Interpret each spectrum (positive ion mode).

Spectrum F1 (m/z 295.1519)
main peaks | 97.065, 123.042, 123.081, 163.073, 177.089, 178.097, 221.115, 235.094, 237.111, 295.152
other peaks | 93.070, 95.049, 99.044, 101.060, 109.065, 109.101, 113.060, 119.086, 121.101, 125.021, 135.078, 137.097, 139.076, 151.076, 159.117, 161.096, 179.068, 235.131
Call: Ion formula C14H24NaO5+; adduct and structure open. This ion alone may not settle the call. Estimated probability 0.97. RT 3.1 min.
Peak assignments: 93.070 C7H9+ | 95.049 C6H7O+ | 97.065 C6H9O+ | 99.044 C5H7O2+ | 101.060 C5H9O2+ | 109.065 C7H9O+ | 109.101 C8H13+ | 113.060 C6H9O2+ | 119.086 C9H11+ | 123.042 C5H8NaO2+ | 125.021 C4H6NaO3+ | 135.078 C7H12NaO+ | 137.097 C9H13O+ | 139.076 C8H11O2+ | 151.076 C9H11O2+ | 159.117 C12H15+ | 161.096 C11H13O+ | 163.073 C8H12NaO2+ | 177.089 C9H14NaO2+ | 179.068 C8H12NaO3+ | 221.115 C11H18NaO3+ loss of C3H6O2 | 235.094 C11H16NaO4+ loss of C3H8O | 235.131 C12H20NaO3+ loss of C2H4O2 | 237.111 C11H18NaO4+ loss of C3H6O | 295.152 C14H24NaO5+ (precursor)

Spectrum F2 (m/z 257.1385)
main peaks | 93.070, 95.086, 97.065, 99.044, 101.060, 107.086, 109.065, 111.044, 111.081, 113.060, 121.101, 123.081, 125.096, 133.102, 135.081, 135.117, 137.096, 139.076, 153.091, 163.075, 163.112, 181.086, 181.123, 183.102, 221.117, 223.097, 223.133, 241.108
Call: Ion formula C13H21O5+; adduct and structure open. Estimated probability 0.97. RT 3.1 min.
Peak assignments: 93.070 C7H9+ | 95.086 C7H11+ | 97.065 C6H9O+ | 99.044 C5H7O2+ | 101.060 C5H9O2+ | 107.086 C8H11+ | 109.065 C7H9O+ | 111.044 C6H7O2+ | 111.081 C7H11O+ | 113.060 C6H9O2+ | 125.096 C8H13O+ | 133.102 C10H13+ | 135.081 C9H11O+ | 135.117 C10H15+ | 137.096 C9H13O+ | 139.076 C8H11O2+ | 153.091 C9H13O2+ | 163.075 C10H11O2+ loss of C3H10O3 | 163.112 C11H15O+ loss of C2H6O4 | 181.086 C10H13O3+ loss of C3H8O2 | 181.123 C11H17O2+ loss of C2H4O3 | 183.102 C10H15O3+ loss of C3H6O2 | 221.117 C13H17O3+ loss of 2 H2O | 223.097 C12H15O4+ loss of CH6O | 241.108 C12H17O5+ loss of CH4

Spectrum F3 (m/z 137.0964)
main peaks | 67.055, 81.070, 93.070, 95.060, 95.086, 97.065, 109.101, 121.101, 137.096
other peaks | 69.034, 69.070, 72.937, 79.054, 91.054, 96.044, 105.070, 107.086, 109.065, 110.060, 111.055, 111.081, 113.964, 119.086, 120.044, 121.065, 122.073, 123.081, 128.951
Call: Ion formula C9H13O+; adduct and structure open. Estimated probability 1.00. RT 3.1 min.
Peak assignments: 67.055 C5H7+ loss of C4H6O | 69.034 C4H5O+ loss of C5H8 | 69.070 C5H9+ loss of C4H4O | 79.054 C6H7+ loss of C3H6O | 81.070 C6H9+ loss of C3H4O | 91.054 C7H7+ loss of C2H6O | 93.070 C7H9+ loss of C2H4O | 95.086 C7H11+ loss of C2H2O | 97.065 C6H9O+ loss of C3H4 | 105.070 C8H9+ loss of CH4O | 107.086 C8H11+ loss of CH2O | 109.065 C7H9O+ loss of C2H4 | 109.101 C8H13+ loss of CO | 111.081 C7H11O+ loss of C2H2 | 119.086 C9H11+ loss of H2O | 121.065 C8H9O+ loss of CH4 | 122.073 C8H10O+• | 137.096 C9H13O+ (precursor)

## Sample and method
Organism or sample type: Mus musculus
Acquired on: Q Exactive
Study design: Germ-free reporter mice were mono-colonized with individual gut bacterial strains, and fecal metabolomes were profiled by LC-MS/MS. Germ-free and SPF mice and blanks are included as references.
Material: feces
Treatment: mono-colonized with Parabacteroides goldsteinii
Project: Mono-Colonized GF Reporter Mice
